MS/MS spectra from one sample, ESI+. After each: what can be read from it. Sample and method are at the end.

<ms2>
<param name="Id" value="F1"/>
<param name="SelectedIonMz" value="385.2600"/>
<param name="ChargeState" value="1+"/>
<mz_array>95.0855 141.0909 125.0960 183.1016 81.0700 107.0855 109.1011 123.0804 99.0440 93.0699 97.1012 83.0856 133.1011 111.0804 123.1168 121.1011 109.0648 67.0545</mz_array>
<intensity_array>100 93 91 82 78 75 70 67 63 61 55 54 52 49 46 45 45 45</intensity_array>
<annotation>"C7H11+" "C8H13O2+" "" "C10H15O3+" "C6H9+" "C8H11+" "C8H13+" "" "C5H7O2+" "C7H9+" "C7H13+" "C6H11+" "C10H13+" "C7H11O+" "C9H15+" "" "C7H9O+" "C5H7+"</annotation>
</ms2>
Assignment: Ion formula C21H37O6+; adduct and structure open. This ion alone may not settle the call. (p = 0.95). Retention time: 3.2 min.

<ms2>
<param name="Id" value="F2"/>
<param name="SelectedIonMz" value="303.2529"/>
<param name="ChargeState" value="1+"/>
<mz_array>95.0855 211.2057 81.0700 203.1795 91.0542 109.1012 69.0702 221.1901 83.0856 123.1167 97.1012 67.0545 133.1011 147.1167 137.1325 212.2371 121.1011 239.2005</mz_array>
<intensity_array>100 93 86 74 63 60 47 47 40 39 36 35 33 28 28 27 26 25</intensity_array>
<annotation>"C7H11+" "C14H27O+ (C3H8O3 lost)" "C6H9+" "C15H23+" "C7H7+" "C8H13+" "C5H9+" "C15H25O+ (C2H10O3 lost)" "C6H11+" "C9H15+" "C7H13+" "C5H7+" "C10H13+" "C11H15+" "C10H17+" "" "" "C15H27O2+ (C2H8O2 lost)"</annotation>
</ms2>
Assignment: Ion C17H35O4+, likely [M+H]+ of C17H34O4; structure open. Class: Fatty Acyls. (p = 0.98). Retention time: 4.1 min.

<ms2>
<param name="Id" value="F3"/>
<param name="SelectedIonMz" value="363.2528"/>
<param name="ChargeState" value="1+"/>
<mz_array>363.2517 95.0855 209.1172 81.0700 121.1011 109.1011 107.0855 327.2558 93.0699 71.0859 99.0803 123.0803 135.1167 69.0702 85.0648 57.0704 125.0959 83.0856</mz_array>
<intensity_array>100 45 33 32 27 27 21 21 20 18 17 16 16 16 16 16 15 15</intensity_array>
<annotation>"precursor" "C7H11+" "" "C6H9+" "" "C8H13+" "C8H11+" "" "C7H9+" "" "" "" "C10H15+" "C5H9+" "C5H9O+" "" "" "C6H11+"</annotation>
</ms2>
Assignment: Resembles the [M+H-H2O]+ spectrum of FA 18:3;O2 (m/z 293.2111); the precursor differs by +C4H6O. That gives C22H35O4+. The formula is firmer than the structure. Retention time: 4.0 min.

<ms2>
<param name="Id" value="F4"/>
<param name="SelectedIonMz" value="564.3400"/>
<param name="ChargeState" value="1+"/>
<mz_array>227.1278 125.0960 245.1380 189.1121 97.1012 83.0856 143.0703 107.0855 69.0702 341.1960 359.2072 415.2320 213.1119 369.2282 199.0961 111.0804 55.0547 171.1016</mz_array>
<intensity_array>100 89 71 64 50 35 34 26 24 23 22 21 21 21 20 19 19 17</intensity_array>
<annotation>"C12H19O4+" "" "C12H21O5+" "C9H17O4+" "C7H13+" "C6H11+" "C7H11O3+" "C8H11+" "C5H9+" "C18H29O6+" "C18H31O7+" "C21H35O8+" "C11H17O4+" "C20H33O6+" "C10H15O4+" "C7H11O+" "C4H7+" "C9H15O3+"</annotation>
</ms2>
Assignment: Ion C27H50NO11+, likely [M+NH4]+ of C27H46O11; structure open. (p = 0.98). Retention time: 3.3 min.

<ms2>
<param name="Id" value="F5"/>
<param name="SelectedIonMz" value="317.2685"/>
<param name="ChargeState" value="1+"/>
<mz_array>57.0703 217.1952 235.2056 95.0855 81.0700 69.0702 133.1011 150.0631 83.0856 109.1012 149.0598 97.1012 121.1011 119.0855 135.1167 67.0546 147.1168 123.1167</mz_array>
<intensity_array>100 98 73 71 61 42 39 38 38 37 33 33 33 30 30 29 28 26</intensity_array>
<annotation>"C4H9+" "C16H25+" "C16H27O+ (C2H10O3 lost)" "C7H11+" "C6H9+" "C5H9+" "C10H13+" "" "C6H11+" "C8H13+" "" "C7H13+" "" "C9H11+" "C10H15+" "C5H7+" "C11H15+" "C9H15+"</annotation>
</ms2>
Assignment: Ion C18H37O4+, likely [M+H]+ of C18H36O4; structure open. Class: Fatty Acyls. (p = 0.97). Retention time: 4.0 min.

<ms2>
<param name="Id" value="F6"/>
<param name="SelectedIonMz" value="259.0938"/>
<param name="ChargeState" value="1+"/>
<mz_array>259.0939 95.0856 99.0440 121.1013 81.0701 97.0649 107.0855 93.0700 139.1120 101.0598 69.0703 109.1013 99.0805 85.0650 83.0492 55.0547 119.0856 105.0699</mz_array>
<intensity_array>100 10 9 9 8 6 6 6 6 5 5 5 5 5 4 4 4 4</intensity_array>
<annotation>"precursor" "C7H11+" "C5H7O2+" "" "C6H9+" "C6H9O+" "C8H11+" "C7H9+" "C9H15O+" "C5H9O2+" "C5H9+" "C8H13+" "C6H11O+" "C5H9O+" "C5H7O+" "C4H7+" "C9H11+" "C8H9+"</annotation>
</ms2>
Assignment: Ion C13H16NaO4+, likely [M+Na]+ of C13H16O4; structure open. (p = 0.90). Retention time: 3.1 min.

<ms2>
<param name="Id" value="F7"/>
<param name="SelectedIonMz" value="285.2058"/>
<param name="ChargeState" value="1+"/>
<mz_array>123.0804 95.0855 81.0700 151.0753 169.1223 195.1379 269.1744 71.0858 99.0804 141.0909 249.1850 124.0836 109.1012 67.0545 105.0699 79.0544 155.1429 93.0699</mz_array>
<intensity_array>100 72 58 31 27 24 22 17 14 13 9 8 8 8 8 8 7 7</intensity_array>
<annotation>"" "C7H11+" "C6H9+" "C9H11O2+" "C10H17O2+" "C12H19O2+ (C4H10O2 lost)" "C15H25O4+ (CH4 lost)" "C5H11+" "C6H11O+" "C8H13O2+" "C16H25O2+ (2 H2O lost)" "" "C8H13+" "C5H7+" "C8H9+" "C6H7+" "C10H19O+" "C7H9+"</annotation>
</ms2>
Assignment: Ion formula C16H29O4+; adduct and structure open. (p = 0.99). Retention time: 3.7 min.

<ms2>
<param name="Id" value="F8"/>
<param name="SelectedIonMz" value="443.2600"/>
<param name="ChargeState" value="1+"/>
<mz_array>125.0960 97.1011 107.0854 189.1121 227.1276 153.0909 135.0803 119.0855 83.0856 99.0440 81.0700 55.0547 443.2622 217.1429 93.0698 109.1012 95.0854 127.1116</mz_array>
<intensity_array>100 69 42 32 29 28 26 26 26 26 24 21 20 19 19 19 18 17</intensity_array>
<annotation>"" "C7H13+" "C8H11+" "C9H17O4+" "C12H19O4+" "C9H13O2+" "" "C9H11+" "C6H11+" "C5H7O2+" "C6H9+" "C4H7+" "precursor" "C11H21O4+" "C7H9+" "C8H13+" "C7H11+" "C8H15O+"</annotation>
</ms2>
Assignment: Ion formula C23H39O8+; adduct and structure open. (p = 0.94). Retention time: 3.6 min.

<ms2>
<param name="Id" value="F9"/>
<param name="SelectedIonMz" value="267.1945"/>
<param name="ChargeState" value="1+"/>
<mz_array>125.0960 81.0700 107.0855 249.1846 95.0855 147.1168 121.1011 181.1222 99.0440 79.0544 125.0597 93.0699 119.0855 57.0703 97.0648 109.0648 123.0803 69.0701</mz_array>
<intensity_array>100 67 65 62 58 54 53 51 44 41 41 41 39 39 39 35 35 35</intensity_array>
<annotation>"" "C6H9+" "C8H11+" "C16H25O2+ (H2O lost)" "C7H11+" "C11H15+" "" "" "" "C6H7+" "" "C7H9+" "C9H11+" "C4H9+" "C6H9O+" "C7H9O+" "" "C5H9+"</annotation>
</ms2>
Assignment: Level 3: related to FA 18:3;O, with -C2H4 (-28.0313 Da). Ion C16H27O3+, neutral C16H26O3. The formula is firmer than the structure. Retention time: 3.7 min.

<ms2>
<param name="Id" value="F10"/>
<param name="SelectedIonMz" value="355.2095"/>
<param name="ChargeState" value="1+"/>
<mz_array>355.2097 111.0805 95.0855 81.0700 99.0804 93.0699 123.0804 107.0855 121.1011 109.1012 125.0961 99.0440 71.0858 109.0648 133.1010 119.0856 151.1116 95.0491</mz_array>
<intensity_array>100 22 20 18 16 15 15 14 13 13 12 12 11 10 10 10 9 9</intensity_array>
<annotation>"precursor" "C7H11O+" "C7H11+" "C6H9+" "C6H11O+" "C7H9+" "" "C8H11+" "" "C8H13+" "" "C5H7O2+" "C5H11+" "C7H9O+" "C10H13+" "C9H11+" "C10H15O+" "C6H7O+"</annotation>
</ms2>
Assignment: Ion formula probably C19H31O6+. This ion alone may not settle the call. (p = 0.77). Retention time: 3.6 min.

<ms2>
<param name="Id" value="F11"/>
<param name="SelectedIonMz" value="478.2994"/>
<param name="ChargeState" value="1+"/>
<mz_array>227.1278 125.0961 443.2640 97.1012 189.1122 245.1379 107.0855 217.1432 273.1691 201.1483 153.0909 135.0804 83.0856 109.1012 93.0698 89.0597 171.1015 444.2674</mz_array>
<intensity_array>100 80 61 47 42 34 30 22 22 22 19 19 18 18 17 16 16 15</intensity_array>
<annotation>"C12H19O4+" "" "C23H39O8+ (H2O + NH3 lost)" "C7H13+" "C9H17O4+" "C12H21O5+" "C8H11+" "C11H21O4+" "C14H25O5+" "C11H21O3+" "C9H13O2+" "" "C6H11+" "C8H13+" "C7H9+" "C4H9O2+" "C9H15O3+" ""</annotation>
</ms2>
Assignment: Ion C23H44NO9+, likely [M+NH4]+ of C23H40O9; structure open. (p = 0.93). Retention time: 3.6 min.

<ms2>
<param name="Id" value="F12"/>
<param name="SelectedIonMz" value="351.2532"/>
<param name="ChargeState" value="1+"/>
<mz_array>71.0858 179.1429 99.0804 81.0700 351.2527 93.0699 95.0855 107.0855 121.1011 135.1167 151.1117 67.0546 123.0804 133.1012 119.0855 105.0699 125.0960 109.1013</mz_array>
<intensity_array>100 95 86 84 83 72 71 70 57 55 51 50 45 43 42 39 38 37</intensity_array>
<annotation>"C5H11+" "C12H19O+" "C6H11O+" "C6H9+" "precursor" "C7H9+" "C7H11+" "C8H11+" "" "C10H15+" "C10H15O+" "C5H7+" "" "C10H13+" "C9H11+" "C8H9+" "" "C8H13+"</annotation>
</ms2>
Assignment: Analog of FA 18:3;O; mass difference +56.0262, +C3H4O. That gives C21H34O4 ([M+H]+). The scaffold is a hypothesis. Retention time: 3.9 min.

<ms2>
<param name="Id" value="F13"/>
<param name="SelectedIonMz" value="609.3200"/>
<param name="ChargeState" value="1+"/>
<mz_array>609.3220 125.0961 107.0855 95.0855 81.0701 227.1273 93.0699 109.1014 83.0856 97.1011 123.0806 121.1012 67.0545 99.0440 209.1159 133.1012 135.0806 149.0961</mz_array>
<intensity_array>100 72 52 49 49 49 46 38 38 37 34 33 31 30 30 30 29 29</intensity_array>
<annotation>"precursor" "" "C8H11+" "C7H11+" "C6H9+" "C12H19O4+" "C7H9+" "C8H13+" "C6H11+" "C7H13+" "" "" "C5H7+" "C5H7O2+" "" "C10H13+" "" "C10H13O+"</annotation>
</ms2>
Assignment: Ion C30H50NaO11+, likely [M+Na]+ of C30H50O11; structure open. Class: Glycerolipids. This ion alone may not settle the call. (p = 0.90). Retention time: 3.8 min.

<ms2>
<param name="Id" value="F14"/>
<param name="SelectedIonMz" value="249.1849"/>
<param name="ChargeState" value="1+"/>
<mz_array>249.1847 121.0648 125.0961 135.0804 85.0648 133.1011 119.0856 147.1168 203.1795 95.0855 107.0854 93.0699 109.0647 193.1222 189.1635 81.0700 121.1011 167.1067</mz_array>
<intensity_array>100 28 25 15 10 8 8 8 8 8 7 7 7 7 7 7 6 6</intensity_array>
<annotation>"precursor" "C8H9O+" "" "" "C5H9O+" "C10H13+" "C9H11+" "C11H15+" "C15H23+ (CH2O2 lost)" "C7H11+" "C8H11+" "C7H9+" "C7H9O+" "C12H17O2+ (C4H8 lost)" "C14H21+ (C2H4O2 lost)" "C6H9+" "" "C10H15O2+ (C6H10 lost)"</annotation>
</ms2>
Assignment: Ion formula C16H25O2+; adduct and structure open. (p = 1.00). Retention time: 4.0 min.

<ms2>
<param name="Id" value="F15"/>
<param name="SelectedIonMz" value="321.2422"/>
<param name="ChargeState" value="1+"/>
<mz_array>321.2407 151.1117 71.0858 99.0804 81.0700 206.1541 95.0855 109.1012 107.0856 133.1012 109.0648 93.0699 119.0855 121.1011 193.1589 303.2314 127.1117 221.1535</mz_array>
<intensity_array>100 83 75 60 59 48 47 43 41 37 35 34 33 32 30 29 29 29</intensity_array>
<annotation>"precursor" "C10H15O+" "C5H11+" "C6H11O+" "C6H9+" "" "C7H11+" "C8H13+" "C8H11+" "C10H13+" "C7H9O+" "C7H9+" "C9H11+" "" "" "C20H31O2+ (H2O lost)" "" ""</annotation>
</ms2>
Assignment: Level 3: related to FA 18:3;O, with +C2H2 (+26.0157 Da). So [M+H]+ of C20H32O3. The link is tentative. Retention time: 4.1 min.

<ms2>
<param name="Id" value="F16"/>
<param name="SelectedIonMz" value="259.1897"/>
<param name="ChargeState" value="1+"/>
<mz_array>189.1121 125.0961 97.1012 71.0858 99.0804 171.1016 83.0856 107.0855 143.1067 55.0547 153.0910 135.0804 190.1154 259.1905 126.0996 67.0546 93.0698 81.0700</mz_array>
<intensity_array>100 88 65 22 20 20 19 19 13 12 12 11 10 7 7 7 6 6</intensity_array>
<annotation>"C9H17O4+ (C5H10 lost)" "" "C7H13+" "C5H11+" "C6H11O+" "C9H15O3+ (C5H12O lost)" "C6H11+" "C8H11+" "C8H15O2+" "C4H7+" "" "" "" "precursor" "" "C5H7+" "C7H9+" "C6H9+"</annotation>
</ms2>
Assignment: Ion C14H27O4+, likely [M+H]+ of C14H26O4; structure open. Class: Fatty Acyls. (p = 0.96). Retention time: 3.8 min.
Structure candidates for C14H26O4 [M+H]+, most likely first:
0.34 9-(3-methylbutoxy)-9-oxononanoic acid, CC(C)CCOC(=O)CCCCCCCC(=O)O
0.14 9-oxo-9-pentoxynonanoic acid, CCCCCOC(=O)CCCCCCCC(=O)O
0.04 8-hexanoyloxyoctanoic acid, CCCCCC(=O)OCCCCCCCC(=O)O (in silico)
0.48 not listed

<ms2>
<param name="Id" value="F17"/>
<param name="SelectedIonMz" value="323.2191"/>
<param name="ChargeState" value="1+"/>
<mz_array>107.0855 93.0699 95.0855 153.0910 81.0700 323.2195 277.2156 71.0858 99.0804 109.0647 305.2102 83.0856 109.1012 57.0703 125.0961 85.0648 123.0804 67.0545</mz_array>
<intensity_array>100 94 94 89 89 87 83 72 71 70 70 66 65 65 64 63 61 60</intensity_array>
<annotation>"C8H11+" "C7H9+" "C7H11+" "C9H13O2+" "C6H9+" "precursor" "C18H29O2+ (CH2O2 lost)" "C5H11+" "C6H11O+" "C7H9O+" "C19H29O3+ (H2O lost)" "C6H11+" "C8H13+" "C4H9+" "" "C5H9O+" "" "C5H7+"</annotation>
</ms2>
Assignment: Ion formula C19H31O4+; adduct and structure open. (p = 0.99). Retention time: 3.6 min.

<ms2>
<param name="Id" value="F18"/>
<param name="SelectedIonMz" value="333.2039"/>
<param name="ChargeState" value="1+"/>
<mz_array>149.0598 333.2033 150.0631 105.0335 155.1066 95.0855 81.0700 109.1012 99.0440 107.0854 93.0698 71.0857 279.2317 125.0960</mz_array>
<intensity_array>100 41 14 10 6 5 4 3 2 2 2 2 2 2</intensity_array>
<annotation>"C9H9O2+" "precursor" "" "C7H5O+" "C9H15O2+" "C7H11+" "" "" "" "" "" "" "" ""</annotation>
</ms2>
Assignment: Ion formula C18H30NaO4+; adduct and structure open. This ion alone may not settle the call. (p = 0.94). Retention time: 4.0 min.

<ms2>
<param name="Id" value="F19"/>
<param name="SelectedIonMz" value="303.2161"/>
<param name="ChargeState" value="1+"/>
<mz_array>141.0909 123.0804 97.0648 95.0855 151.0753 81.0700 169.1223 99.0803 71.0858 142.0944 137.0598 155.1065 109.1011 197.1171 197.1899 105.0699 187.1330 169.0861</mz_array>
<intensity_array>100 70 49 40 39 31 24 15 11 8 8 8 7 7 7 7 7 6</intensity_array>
<annotation>"C8H13O2+" "" "C6H9O+" "C7H11+" "C9H11O2+" "C6H9+" "C10H17O2+" "C6H11O+" "C5H11+" "" "C8H9O2+" "C9H15O2+" "C8H13+" "" "C13H25O+" "C8H9+" "C10H19O3+" ""</annotation>
</ms2>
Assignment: Ion C16H31O5+, likely [M+H]+ of C16H30O5; structure open. (p = 0.98). Retention time: 3.7 min.

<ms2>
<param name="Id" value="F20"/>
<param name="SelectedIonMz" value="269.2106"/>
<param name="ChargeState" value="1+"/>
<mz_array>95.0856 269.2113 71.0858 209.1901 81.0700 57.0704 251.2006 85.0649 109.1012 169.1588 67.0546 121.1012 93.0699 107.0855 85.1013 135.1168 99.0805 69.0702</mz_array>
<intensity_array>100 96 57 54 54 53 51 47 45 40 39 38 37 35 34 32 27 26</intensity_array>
<annotation>"C7H11+" "precursor" "C5H11+" "" "C6H9+" "C4H9+" "C16H27O2+ (H2O lost)" "C5H9O+" "C8H13+" "" "C5H7+" "" "C7H9+" "C8H11+" "C6H13+" "C10H15+" "" "C5H9+"</annotation>
</ms2>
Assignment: Level 3: related to the [M+H-H2O]+ ion of 8-hydroxy-8-(3-octyloxiran-2-yl)octanoic acid, CCCCCCCCC1OC1C(O)CCCCCCC(=O)O, with -C2H4 (-28.0313 Da). That gives C16H29O3+. The formula is firmer than the structure. Retention time: 3.9 min.

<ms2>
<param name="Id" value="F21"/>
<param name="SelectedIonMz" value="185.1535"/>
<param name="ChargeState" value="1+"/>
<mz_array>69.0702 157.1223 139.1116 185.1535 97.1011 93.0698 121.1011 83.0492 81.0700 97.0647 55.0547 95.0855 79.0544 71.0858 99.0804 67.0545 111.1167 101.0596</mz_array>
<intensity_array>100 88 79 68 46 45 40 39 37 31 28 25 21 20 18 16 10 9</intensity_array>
<annotation>"C5H9+" "C9H17O2+ (C2H4 lost)" "C9H15O+ (C2H6O lost)" "precursor" "C7H13+ (C4H8O2 lost)" "C7H9+ (C4H12O2 lost)" "" "C5H7O+" "C6H9+" "C6H9O+ (C5H12O lost)" "C4H7+" "C7H11+ (C4H10O2 lost)" "C6H7+" "C5H11+" "C6H11O+ (C5H10O lost)" "C5H7+" "C8H15+ (C3H6O2 lost)" "C5H9O2+ (C6H12 lost)"</annotation>
</ms2>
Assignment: Ion formula C11H21O2+; adduct and structure open. (p = 0.99). Retention time: 3.9 min.

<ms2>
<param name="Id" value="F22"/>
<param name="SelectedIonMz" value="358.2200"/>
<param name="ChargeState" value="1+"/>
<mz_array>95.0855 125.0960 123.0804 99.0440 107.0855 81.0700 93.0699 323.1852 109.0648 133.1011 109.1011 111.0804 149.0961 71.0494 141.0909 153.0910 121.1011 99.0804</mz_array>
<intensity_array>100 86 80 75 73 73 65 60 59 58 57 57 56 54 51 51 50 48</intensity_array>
<annotation>"C7H11+" "" "" "C5H7O2+" "C8H11+" "C6H9+" "C7H9+" "C18H27O5+ (H2O + NH3 lost)" "C7H9O+" "C10H13+" "C8H13+" "C7H11O+" "C10H13O+" "C4H7O+" "C8H13O2+" "C9H13O2+" "" "C6H11O+"</annotation>
</ms2>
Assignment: Ion C18H32NO6+, likely [M+NH4]+ of C18H28O6; structure open. (p = 0.96). Retention time: 3.0 min.

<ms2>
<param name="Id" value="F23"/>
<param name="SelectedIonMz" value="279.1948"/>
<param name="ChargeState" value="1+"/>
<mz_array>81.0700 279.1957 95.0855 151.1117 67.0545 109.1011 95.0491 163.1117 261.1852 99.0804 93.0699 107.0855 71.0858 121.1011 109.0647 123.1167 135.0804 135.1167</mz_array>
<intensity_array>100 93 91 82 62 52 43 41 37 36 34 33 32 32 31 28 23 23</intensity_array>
<annotation>"C6H9+" "precursor" "C7H11+" "C10H15O+" "C5H7+" "C8H13+" "C6H7O+" "C11H15O+" "C17H25O2+ (H2O lost)" "C6H11O+" "C7H9+" "C8H11+" "C5H11+" "" "C7H9O+" "C9H15+" "" "C10H15+"</annotation>
</ms2>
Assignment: Level 3: related to FA 18:3;O, with -CH4 (-16.0313 Da). So [M+H]+ of C17H26O3. The scaffold is a hypothesis. Retention time: 3.3 min.

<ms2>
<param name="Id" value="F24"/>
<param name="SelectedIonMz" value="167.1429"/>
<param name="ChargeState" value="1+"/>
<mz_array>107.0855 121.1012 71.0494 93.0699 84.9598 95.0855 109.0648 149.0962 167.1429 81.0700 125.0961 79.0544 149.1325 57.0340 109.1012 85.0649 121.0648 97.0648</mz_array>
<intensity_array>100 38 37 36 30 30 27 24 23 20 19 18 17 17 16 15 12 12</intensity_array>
<annotation>"C8H11+ (C3H8O lost)" "" "C4H7O+ (C7H12 lost)" "C7H9+ (C4H10O lost)" "" "C7H11+ (C4H8O lost)" "C7H9O+ (C4H10 lost)" "" "precursor" "C6H9+ (C5H10O lost)" "" "C6H7+ (C5H12O lost)" "C11H17+ (H2O lost)" "C3H5O+" "C8H13+ (C3H6O lost)" "C5H9O+ (C6H10 lost)" "" "C6H9O+ (C5H10 lost)"</annotation>
</ms2>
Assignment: Ion formula C11H19O+; adduct and structure open. (p = 1.00). Retention time: 3.0 min.

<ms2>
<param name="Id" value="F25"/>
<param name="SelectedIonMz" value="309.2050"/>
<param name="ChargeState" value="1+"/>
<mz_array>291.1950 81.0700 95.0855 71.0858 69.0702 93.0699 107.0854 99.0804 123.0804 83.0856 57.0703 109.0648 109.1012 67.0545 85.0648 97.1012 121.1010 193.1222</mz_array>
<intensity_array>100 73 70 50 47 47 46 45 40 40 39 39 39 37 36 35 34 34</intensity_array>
<annotation>"C18H27O3+ (H2O lost)" "C6H9+" "C7H11+" "C5H11+" "C5H9+" "C7H9+" "C8H11+" "C6H11O+" "" "C6H11+" "C4H9+" "C7H9O+" "C8H13+" "C5H7+" "C5H9O+" "C7H13+" "" "C12H17O2+"</annotation>
</ms2>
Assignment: Level 3: related to FA 18:3;O, with +O -H2 (+13.9793 Da). So [M+H]+ of C18H28O4. Suggests CH2 oxidized to a carbonyl. The formula is firmer than the structure. Retention time: 3.8 min.

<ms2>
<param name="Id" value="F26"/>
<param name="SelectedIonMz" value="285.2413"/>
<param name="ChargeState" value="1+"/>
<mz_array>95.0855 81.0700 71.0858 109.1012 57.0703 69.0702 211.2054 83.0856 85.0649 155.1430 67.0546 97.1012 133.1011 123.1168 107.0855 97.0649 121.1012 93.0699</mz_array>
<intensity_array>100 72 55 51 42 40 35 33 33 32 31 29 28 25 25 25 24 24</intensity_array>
<annotation>"C7H11+" "C6H9+" "C5H11+" "C8H13+" "C4H9+" "C5H9+" "" "C6H11+" "C5H9O+" "C10H19O+" "C5H7+" "C7H13+" "C10H13+" "C9H15+" "C8H11+" "C6H9O+" "" "C7H9+"</annotation>
</ms2>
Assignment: Level 3: related to FA 18:1, with +O -CH2 (+1.9793 Da). Formula C17H32O3, [M+H]+. The scaffold is a hypothesis. Retention time: 4.1 min.

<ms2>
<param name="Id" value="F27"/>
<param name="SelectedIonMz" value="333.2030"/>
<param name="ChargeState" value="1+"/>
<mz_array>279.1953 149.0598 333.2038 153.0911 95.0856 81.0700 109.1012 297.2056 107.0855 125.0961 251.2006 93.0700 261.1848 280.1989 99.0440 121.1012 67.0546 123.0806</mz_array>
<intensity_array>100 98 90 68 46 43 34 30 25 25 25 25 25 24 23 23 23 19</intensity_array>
<annotation>"C17H27O3+ (CH3NaO lost)" "C9H9O2+" "precursor" "C9H13O2+" "C7H11+" "C6H9+" "C8H13+" "" "C8H11+" "" "C16H27O2+ (C2H3NaO2 lost)" "C7H9+" "C17H25O2+ (CH5NaO2 lost)" "" "C5H7O2+" "" "C5H7+" ""</annotation>
</ms2>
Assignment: Ion formula C18H30NaO4+; adduct and structure open. This ion alone may not settle the call. (p = 0.98). Retention time: 3.2 min.

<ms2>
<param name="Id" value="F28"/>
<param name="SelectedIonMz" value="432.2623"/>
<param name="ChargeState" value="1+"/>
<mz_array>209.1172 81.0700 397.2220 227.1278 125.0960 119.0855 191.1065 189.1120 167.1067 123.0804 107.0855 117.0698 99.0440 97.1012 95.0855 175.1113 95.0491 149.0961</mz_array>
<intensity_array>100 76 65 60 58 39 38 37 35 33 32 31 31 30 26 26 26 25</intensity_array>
<annotation>"C12H17O3+" "C6H9+" "C21H33O7+ (H2O + NH3 lost)" "C12H19O4+" "" "C9H11+" "C12H15O2+" "C9H17O4+" "C10H15O2+" "" "C8H11+" "C9H9+" "C5H7O2+" "C7H13+" "C7H11+" "C12H15O+" "C6H7O+" "C10H13O+"</annotation>
</ms2>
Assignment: Ion C21H38NO8+, likely [M+NH4]+ of C21H34O8; structure open. (p = 0.97). Retention time: 3.0 min.

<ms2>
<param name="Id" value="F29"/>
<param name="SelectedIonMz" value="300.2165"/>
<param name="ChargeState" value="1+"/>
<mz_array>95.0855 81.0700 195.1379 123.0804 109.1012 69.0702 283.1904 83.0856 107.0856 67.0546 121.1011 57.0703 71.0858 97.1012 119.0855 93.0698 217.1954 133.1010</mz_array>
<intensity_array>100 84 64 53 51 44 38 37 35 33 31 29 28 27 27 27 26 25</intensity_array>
<annotation>"C7H11+" "C6H9+" "C12H19O2+" "" "C8H13+" "C5H9+" "C16H27O4+ (NH3 lost)" "C6H11+" "C8H11+" "C5H7+" "" "C4H9+" "C5H11+" "C7H13+" "C9H11+" "C7H9+" "" "C10H13+"</annotation>
</ms2>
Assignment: Ion formula probably C16H30NO4+. (p = 0.76). Retention time: 4.0 min.

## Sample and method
Organism or sample type: Homo sapiens
Instrument: Q Exactive
Study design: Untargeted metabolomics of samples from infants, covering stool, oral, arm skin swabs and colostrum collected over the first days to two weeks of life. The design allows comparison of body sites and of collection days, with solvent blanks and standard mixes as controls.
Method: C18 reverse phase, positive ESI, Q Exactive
Time: day 5
Material: oral cavity swab
Extract: ethanol-water (9:1)
